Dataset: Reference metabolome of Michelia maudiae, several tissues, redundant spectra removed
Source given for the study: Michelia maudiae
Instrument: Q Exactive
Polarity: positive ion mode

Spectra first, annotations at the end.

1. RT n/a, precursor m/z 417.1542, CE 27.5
Large, > 33 %: 167.0703 [C9H11O3+], 181.0495 [C9H9O4+], 417.1543 [C22H25O8+ precursor]
Medium, 8–33 %: 145.0648 [C10H9O+], 173.0598 [C11H9O2+], 387.1438 [C21H23O7+ loss of CH2O]
Small, ≤ 8 %: 107.0496 [C7H7O+], 117.0701 [C9H9+], 123.0442 [C7H7O2+], 191.0703 [C11H11O3+], 233.0807 [C13H13O4+], 235.0966
2. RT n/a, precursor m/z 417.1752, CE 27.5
Large, > 33 %: 83.0497 [C5H7O+], 85.0290 [C4H5O2+], 127.0391 [C6H7O3+], 151.1117 [C10H15O+]
Medium, 8–33 %: 55.0551 [C4H7+], 69.0342 [C4H5O+], 71.0499 [C4H7O+], 81.0342 [C5H5O+], 81.0705 [C6H9+], 87.0082 [C3H3O3+], 97.0289 [C5H5O2+], 99.0444 [C5H7O2+], 105.0186 [C3H5O4+], 109.0288 [C6H5O2+], 109.1013 [C8H13+], 145.0499 [C6H9O4+], 159.0288 [C6H7O5+], 169.1222 [C10H17O2+]
Small, ≤ 8 %: 53.0395 [C4H5+], 55.0187 [C3H3O+], 72.0816, 86.0972, 91.0550 [C7H7+], 95.0499 [C6H7O+], 107.0861 [C8H11+], 109.0654 [C7H9O+], 123.1174 [C9H15+], 231.0504 [C9H11O7+]
3. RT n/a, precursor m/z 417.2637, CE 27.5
Large, > 33 %: 187.1118 [C13H15O+], 229.1223 [C15H17O2+], 247.1330 [C15H19O3+]
Medium, 8–33 %: 83.0498 [C5H7O+], 93.0704 [C7H9+], 107.0860 [C8H11+], 121.0652 [C8H9O+], 135.0805 [C9H11O+], 135.1170 [C10H15+], 149.0963 [C10H13O+], 159.1171 [C12H15+], 163.0752 [C10H11O2+], 173.0966 [C12H13O+], 173.1326 [C13H17+], 201.1276 [C14H17O+], 205.1223 [C13H17O2+]
Small, ≤ 8 %: 69.0343 [C4H5O+], 79.0549 [C6H7+], 81.0707 [C6H9+], 91.0548 [C7H7+], 109.0289 [C6H5O2+], 109.1015 [C8H13+], 119.0858 [C9H11+], 131.0854 [C10H11+], 186.1041, 191.0704 [C11H11O3+], 211.1112 [C15H15O+], 219.1377 [C14H19O2+]
4. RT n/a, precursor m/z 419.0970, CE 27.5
Large, > 33 %: 287.0549 [C15H11O6+]
Small, ≤ 8 %: 57.0344, 121.0287 [C7H5O2+], 153.0183 [C7H5O4+], 299.0550, 353.0656, 383.0761
5. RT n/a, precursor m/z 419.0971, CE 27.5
Large, > 33 %: 287.0549 [C15H11O6+]
Medium, 8–33 %: 73.0292 [C3H5O2+]
Small, ≤ 8 %: 107.0495, 153.0183 [C7H5O4+], 153.1275, 288.0581
6. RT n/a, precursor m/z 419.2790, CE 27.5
Large, > 33 %: 147.0440 [C9H7O2+]
Medium, 8–33 %: 91.0547 [C7H7+], 119.0494 [C8H7O+]
Small, ≤ 8 %: 98.9846, 155.0103
7. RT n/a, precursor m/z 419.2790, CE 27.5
Large, > 33 %: 147.0440 [C9H7O2+]
Medium, 8–33 %: 91.0548 [C7H7+], 119.0493 [C8H7O+]
Small, ≤ 8 %: 98.9846, 155.0103
8. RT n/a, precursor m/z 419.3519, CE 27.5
Large, > 33 %: 153.0547 [C8H9O3+], 419.3519 [C27H47O3+ precursor]
Medium, 8–33 %: 125.0600 [C7H9O2+]
Small, ≤ 8 %: 141.0546 [C7H9O3+]
9. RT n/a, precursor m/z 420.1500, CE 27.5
Large, > 33 %: 85.0290 [C4H5O2+], 127.0391 [C6H7O3+], 231.0498 [C9H11O7+]
Medium, 8–33 %: 55.0187 [C3H3O+], 69.0343 [C4H5O+], 81.0341 [C5H5O+], 87.0083 [C3H3O3+], 97.0289 [C5H5O2+], 99.0445 [C5H7O2+], 105.0186 [C3H5O4+], 109.0288 [C6H5O2+], 121.0652 [C8H9O+], 137.0598 [C8H9O2+], 145.0495 [C6H9O4+], 159.0290 [C6H7O5+], 179.0707 [C10H11O3+], 221.0813 [C12H13O4+], 245.0811 [C14H13O4+], 249.0604 [C9H13O8+], 263.0914 [C14H15O5+]
Small, ≤ 8 %: 57.0343 [C3H5O+], 71.0499 [C4H7O+], 73.0291 [C3H5O2+], 91.0548 [C7H7+], 129.0186 [C5H5O4+], 147.0291 [C5H7O5+], 203.0696 [C12H11O3+], 213.0398 [C9H9O6+]
10. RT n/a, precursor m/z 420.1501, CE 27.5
Large, > 33 %: 107.0495 [C7H7O+]
Medium, 8–33 %: 69.0342 [C4H5O+], 85.0290 [C4H5O2+], 121.0651 [C8H9O+], 127.0392 [C6H7O3+], 209.0808 [C11H13O4+], 227.0912 [C11H15O5+], 231.0496 [C9H11O7+]
Small, ≤ 8 %: 81.0342 [C5H5O+], 97.0289 [C5H5O2+], 137.0597 [C8H9O2+], 138.0548, 141.0179 [C6H5O4+], 153.0547, 163.0390 [C9H7O3+]
11. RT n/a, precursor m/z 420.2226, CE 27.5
Large, > 33 %: 81.0705 [C6H9+]
Medium, 8–33 %: 95.0860 [C7H11+], 127.0391 [C6H7O3+], 137.1325 [C10H17+]
Small, ≤ 8 %: 67.0551, 79.0549 [C6H7+], 85.0290 [C4H5O2+], 87.0083, 97.0288 [C5H5O2+], 105.0185 [C3H5O4+], 145.0495 [C6H9O4+]
12. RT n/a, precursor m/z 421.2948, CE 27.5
Large, > 33 %: 135.0805 [C9H11O+], 305.2473 [C20H33O2+], 347.2579 [C22H35O3+ loss of C3H6O2], 421.2949 [C25H41O5+ precursor]
Medium, 8–33 %: 55.0551 [C4H7+], 67.0550 [C5H7+], 69.0707 [C5H9+], 79.0549 [C6H7+], 81.0706 [C6H9+], 91.0548 [C7H7+], 93.0704 [C7H9+], 95.0861 [C7H11+], 97.0653 [C6H9O+], 105.0702 [C8H9+], 107.0859 [C8H11+], 109.0650 [C7H9O+], 123.0807 [C8H11O+], 135.1168 [C10H15+], 137.0599 [C8H9O2+], 177.1275 [C12H17O+], 319.2626 [C21H35O2+], 329.2470 [C22H33O2+ loss of C3H8O3]
Small, ≤ 8 %: 57.0708 [C4H9+], 109.1015 [C8H13+], 119.0858 [C9H11+], 121.1015 [C9H13+], 147.1169 [C11H15+], 365.2690 [C22H37O4+ loss of C3H4O]
13. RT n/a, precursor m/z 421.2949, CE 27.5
Large, > 33 %: 347.2581 [C22H35O3+ loss of C3H6O2], 421.2952 [C25H41O5+ precursor]
Medium, 8–33 %: 57.0333 [C3H5O+], 57.0697 [C4H9+], 67.0539 [C5H7+], 69.0695 [C5H9+], 79.0536 [C6H7+], 81.0693 [C6H9+], 85.0641 [C5H9O+], 93.0691 [C7H9+], 95.0847 [C7H11+], 105.0689, 107.0845, 109.0637, 119.0843, 121.1015 [C9H13+], 123.0792, 135.0805 [C9H11O+], 137.0598 [C8H9O2+], 207.1379 [C13H19O2+], 319.2632 [C21H35O2+], 365.2689 [C22H37O4+ loss of C3H4O], 393.3000 [C24H41O4+ loss of CO]
Small, ≤ 8 %: 91.0535 [C7H7+], 109.1002, 151.0753 [C9H11O2+], 165.1276 [C11H17O+], 348.2615
14. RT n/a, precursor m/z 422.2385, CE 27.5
Large, > 33 %: 81.0705 [C6H9+], 85.0291 [C4H5O2+], 95.0859 [C7H11+], 109.1015 [C8H13+], 119.0857 [C9H11+], 121.1014 [C9H13+], 123.0806 [C8H11O+], 149.0961 [C10H13O+], 161.1325 [C12H17+], 179.1431 [C12H19O+], 189.1277 [C13H17O+], 207.1380 [C13H19O2+], 225.1486 [C13H21O3+], 243.1590 [C13H23O4+]
Medium, 8–33 %: 71.0499 [C4H7O+], 93.0704 [C7H9+], 99.0445 [C5H7O2+], 105.0704 [C8H9+], 107.0859 [C8H11+], 109.0652 [C7H9O+], 124.0394, 137.0233 [C7H5O3+], 137.0962 [C9H13O+], 147.1169 [C11H15+], 163.1120 [C11H15O+], 165.1276 [C11H17O+], 181.1229 [C11H17O2+], 268.0823
15. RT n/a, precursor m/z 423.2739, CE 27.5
Large, > 33 %: 67.0550 [C5H7+], 79.0550 [C6H7+], 81.0706 [C6H9+], 91.0548 [C7H7+], 93.0704 [C7H9+], 95.0860 [C7H11+], 105.0700 [C8H9+], 107.0859 [C8H11+], 109.1015 [C8H13+], 119.0859 [C9H11+], 121.1012 [C9H13+], 133.1013 [C10H13+], 179.1432 [C12H19O+]
Medium, 8–33 %: 55.0551 [C4H7+], 69.0342 [C4H5O+], 69.0707 [C5H9+], 81.0342 [C5H5O+], 109.0648 [C7H9O+], 117.0702 [C9H9+], 123.0805 [C8H11O+], 131.0857 [C10H11+], 135.1173 [C10H15+], 145.1011 [C11H13+], 147.1170 [C11H15+], 149.1325 [C11H17+], 159.1169 [C12H15+], 331.2626 [C22H35O2+ loss of C2H4O4], 405.2643 [C24H37O5+ loss of H2O]
16. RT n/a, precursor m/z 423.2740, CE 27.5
Large, > 33 %: 67.0550 [C5H7+], 79.0549 [C6H7+], 81.0705 [C6H9+], 85.0290 [C4H5O2+], 91.0548 [C7H7+], 93.0704 [C7H9+], 95.0860 [C7H11+], 105.0703 [C8H9+], 107.0860 [C8H11+], 109.1015 [C8H13+], 119.0857 [C9H11+], 121.1014 [C9H13+], 131.0857 [C10H11+], 179.1431 [C12H19O+], 261.2213 [C18H29O+]
Medium, 8–33 %: 55.0550 [C4H7+], 69.0343 [C4H5O+], 69.0707 [C5H9+], 117.0701 [C9H9+], 123.0805 [C8H11O+], 133.1013 [C10H13+], 135.1171 [C10H15+], 145.1013 [C11H13+], 147.1168 [C11H15+], 149.1325 [C11H17+], 159.1167 [C12H15+], 369.2415, 387.2523 [C24H35O4+ loss of 2 H2O]
17. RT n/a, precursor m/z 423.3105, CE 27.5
Large, > 33 %: 179.1431 [C12H19O+], 423.3105 [C25H43O5+ precursor]
Medium, 8–33 %: 81.0706 [C6H9+], 95.0861 [C7H11+], 109.0652 [C7H9O+], 123.0806 [C8H11O+], 331.2630 [C22H35O2+ loss of C3H8O3]
Small, ≤ 8 %: 55.0551 [C4H7+], 57.0708 [C4H9+], 67.0550 [C5H7+], 69.0707 [C5H9+], 71.0863 [C5H11+], 79.0549 [C6H7+], 91.0547 [C7H7+], 93.0704 [C7H9+], 105.0703 [C8H9+], 107.0858 [C8H11+], 109.1015 [C8H13+], 119.0859 [C9H11+], 121.1012 [C9H13+], 133.1014 [C10H13+], 135.0806 [C9H11O+], 147.1169 [C11H15+], 193.1590 [C13H21O+], 205.1590 [C14H21O+], 303.2674, 349.2737 [C22H37O3+ loss of C3H6O2]
18. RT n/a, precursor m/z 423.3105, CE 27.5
Large, > 33 %: 123.0806, 179.1430 [C12H19O+], 423.3104 [C25H43O5+ precursor]
Medium, 8–33 %: 55.0551 [C4H7+], 67.0550 [C5H7+], 69.0706 [C5H9+], 79.0549 [C6H7+], 81.0705 [C6H9+], 91.0547 [C7H7+], 93.0704 [C7H9+], 95.0860 [C7H11+], 97.0288, 99.0445, 105.0702 [C8H9+], 107.0859 [C8H11+], 109.0651, 109.1015 [C8H13+], 119.0857 [C9H11+], 121.1014 [C9H13+], 261.2216 [C18H29O+], 331.2631 [C22H35O2+ loss of C3H8O3]
Small, ≤ 8 %: 83.0863 [C6H11+], 127.0391, 133.1010 [C10H13+], 135.0805 [C9H11O+], 135.1168 [C10H15+], 145.1013 [C11H13+], 349.2735
19. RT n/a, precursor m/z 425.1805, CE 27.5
Large, > 33 %: 83.0498 [C5H7O+], 135.0804 [C9H11O+], 199.1115 [C14H15O+], 215.1066 [C14H15O2+], 227.1066 [C15H15O2+], 233.1171 [C14H17O3+], 245.1172 [C15H17O3+]
Medium, 8–33 %: 69.0342 [C4H5O+], 97.0290 [C5H5O2+], 99.0445 [C5H7O2+], 109.0288 [C6H5O2+], 127.0391 [C6H7O3+], 143.0852 [C11H11+], 156.0936 [C12H12+•], 157.1013 [C12H13+], 159.0804 [C11H11O+], 159.1170 [C12H15+], 171.0807 [C12H11O+], 171.1166 [C13H15+], 172.0884 [C12H12O+•], 173.0964 [C12H13O+], 185.0958 [C13H13O+], 187.1118 [C13H15O+], 203.1065 [C13H15O2+], 212.0833 [C14H12O2+•], 217.1219 [C14H17O2+], 263.1278 [C15H19O4+], 371.1481 [C21H23O6+ loss of 3 H2O]
20. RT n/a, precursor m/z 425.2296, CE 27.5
Large, > 33 %: 261.1826 [C15H26NaO2+], 425.2297 [C24H34NaO5+ precursor]
Small, ≤ 8 %: 81.0705, 187.0367 [C9H8NaO3+], 381.2406 [C23H34NaO3+ loss of CO2]
21. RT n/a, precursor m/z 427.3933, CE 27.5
Large, > 33 %: 69.0706 [C5H9+], 81.0705 [C6H9+], 93.0704 [C7H9+], 95.0860 [C7H11+], 107.0859 [C8H11+], 109.1014 [C8H13+], 121.1013 [C9H13+], 123.1170 [C9H15+], 149.1324 [C11H17+], 427.3933 [C30H51O+ precursor]
Medium, 8–33 %: 55.0551 [C4H7+], 67.0550 [C5H7+], 79.0548 [C6H7+], 83.0860 [C6H11+], 97.1016 [C7H13+], 105.0703 [C8H9+], 119.0857 [C9H11+], 133.1012 [C10H13+], 135.1168 [C10H15+], 137.1325 [C10H17+], 147.1168 [C11H15+], 161.1324 [C12H17+], 163.1481 [C12H19+], 177.1635 [C13H21+], 191.1797 [C14H23+], 203.1795 [C15H23+], 205.1948 [C15H25+], 409.3828 [C30H49+ loss of H2O]
22. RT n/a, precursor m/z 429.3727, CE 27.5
Large, > 33 %: 165.0911 [C10H13O2+], 429.3726 [C29H49O2+ precursor]
Medium, 8–33 %: 57.0708 [C4H9+], 71.0863 [C5H11+], 149.0961 [C10H13O+], 163.1118 [C11H15O+], 177.0911 [C11H13O2+], 191.1067 [C12H15O2+], 205.1221 [C13H17O2+]
Small, ≤ 8 %: 69.0707, 81.0705 [C6H9+], 85.1019 [C6H13+], 95.0860 [C7H11+], 107.0859 [C8H11+], 109.1015 [C8H13+], 137.0962 [C9H13O+], 175.1119 [C12H15O+], 201.1271, 219.1378 [C14H19O2+], 233.1541, 401.3418

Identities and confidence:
1 (417.1542): The ion is C22H25O8+. Likely class: Furanoid lignans.
Chance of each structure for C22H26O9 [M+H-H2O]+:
  Ciwujiatone, COc1cc(C(=O)C2COC(c3cc(OC)c(O)c(OC)c3)C2CO)cc(OC)c1O, p=0.34
  not listed, p=0.66
2 (417.1752): C19H29O10+; most likely C19H28O10 as [M+H]+. No structure assigned.
3 (417.2637): The ion is C25H37O5+.
4 (419.0970): [M+H]+, C20H18O10, O=c1c(OC2OCC(O)C(O)C2O)c(-c2ccc(O)cc2)oc2cc(O)cc(O)c12, Kaempferol-3-O-arabinoside [level 2] The isomer Juglanin (O=c1c(OC2OC(CO)C(O)C2O)c(-c2ccc(O)cc2)oc2cc(O)cc(O)c12) fits about as well.
5 (419.0971): [M+H]+, C20H18O10, O=c1c(OC2OCC(O)C(O)C2O)c(-c2ccc(O)cc2)oc2cc(O)cc(O)c12, Kaempferol-3-O-arabinoside [level 2] The isomer Juglanin (O=c1c(OC2OC(CO)C(O)C2O)c(-c2ccc(O)cc2)oc2cc(O)cc(O)c12) fits about as well.
6 (419.2790): C25H39O5+; most likely C25H38O5 as [M+H]+. No structure assigned.
Chance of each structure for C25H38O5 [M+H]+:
  O=C(O)CCCCCCCCCCCCCCCOC(=O)C=Cc1ccc(O)cc1, p=0.48
  not listed, p=0.52
7 (419.2790): C25H39O5+; most likely C25H38O5 as [M+H]+. No structure assigned. Likely class: Cinnamic acids and derivatives.
Chance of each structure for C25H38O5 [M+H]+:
  O=C(O)CCCCCCCCCCCCCCCOC(=O)C=Cc1ccc(O)cc1, p=0.48
  not listed, p=0.52
8 (419.3519): C27H47O3+; most likely C27H46O3 as [M+H]+. No structure assigned.
Chance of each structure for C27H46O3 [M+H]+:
  CCCCCCCCCCCCCCCCCCCCC1=CC(=O)C=C(OC)C1=O (in silico), p=0.08
  COc1c(O)cc(O)cc1CCC(C)CCCC(C)CCCC(C)CCC=C(C)C, p=0.04
  not listed, p=0.88
9 (420.1500): C17H26NO11+; most likely C17H22O11 as [M+NH4]+. No structure assigned.
Chance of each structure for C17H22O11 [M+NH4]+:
  O=C(O)CC(=O)OCC1OC(OCCc2ccc(O)c(O)c2)C(O)C(O)C1O (in silico), p=0.13
  not listed, p=0.87
10 (420.1501): C17H26NO11+; most likely C17H22O11 as [M+NH4]+. No structure assigned.
11 (420.2226): C19H34NO9+; most likely C19H30O9 as [M+NH4]+. No structure assigned.
Chance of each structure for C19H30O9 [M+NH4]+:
  C=CC(C)(CCC=C(C)C)OC1OC(COC(=O)CC(=O)O)C(O)C(O)C1O, p=0.44
  CC(C)=CCCC(C)=CCOC1OC(COC(=O)CC(=O)O)C(O)C(O)C1O, p=0.33
  not listed, p=0.23
12 (421.2948): The ion is C25H41O5+.
13 (421.2949): The ion is C25H41O5+.
14 (422.2385): The ion is C19H36NO9+.
15 (423.2739): The ion is C24H39O6+.
16 (423.2740): The ion is C24H39O6+.
17 (423.3105): C25H43O5+; most likely C25H42O5 as [M+H]+. No structure assigned.
Chance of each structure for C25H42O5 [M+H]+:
  CCCCCc1oc(C=CCCCCCCCCC(=O)OCC(O)CO)c(C)c1C (in silico), p=0.16
  not listed, p=0.84
18 (423.3105): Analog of MG 18:3; mass difference +70.0419, +C4H6O. Ion C25H43O5+, neutral C25H42O5. The formula is firmer than the structure.
19 (425.1805): C21H29O9+; most likely C21H28O9 as [M+H]+. No structure assigned.
Chance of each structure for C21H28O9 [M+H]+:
  CC(C=CC1(O)C(C)=CC(=O)CC1(C)COC(=O)CC(C)(O)CC(=O)O)=CC(=O)O, p=0.43
  CC(C=CC1(O)C(C)=CC(=O)CC1(C)CO)=CC(=O)OC(C)(CC(=O)O)CC(=O)O, p=0.10
  not listed, p=0.47
20 (425.2296): C24H34NaO5+; most likely C24H34O5 as [M+Na]+. No structure assigned.
21 (427.3933): C30H51O+; most likely C30H50O as [M+H]+. No structure assigned. Likely class: Prenol lipids.
Chance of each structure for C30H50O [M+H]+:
  Friedelin, CC1C(=O)CCC2C1(C)CCC1C2(C)CCC2(C)C3CC(C)(C)CCC3(C)CCC12C, p=0.48
  Germanicol, CC1(C)C=C2C3CCC4C5(C)CCC(O)C(C)(C)C5CCC4(C)C3(C)CCC2(C)CC1, p=0.08
  CC1C(=O)CCC2C1(C)CCC1(C)C3(C)CCC4(C)CCC(C)(C)CC4C3CCC21C, p=0.05
  CC1CC(C)(C)CC2C1CCC1(C)C3CCC4(C)C(C)C(=O)CCC4C3(C)CCC21C, p=0.03
  not listed, p=0.36
22 (429.3727): The ion is C29H49O2+. Likely class: Prenol lipids.
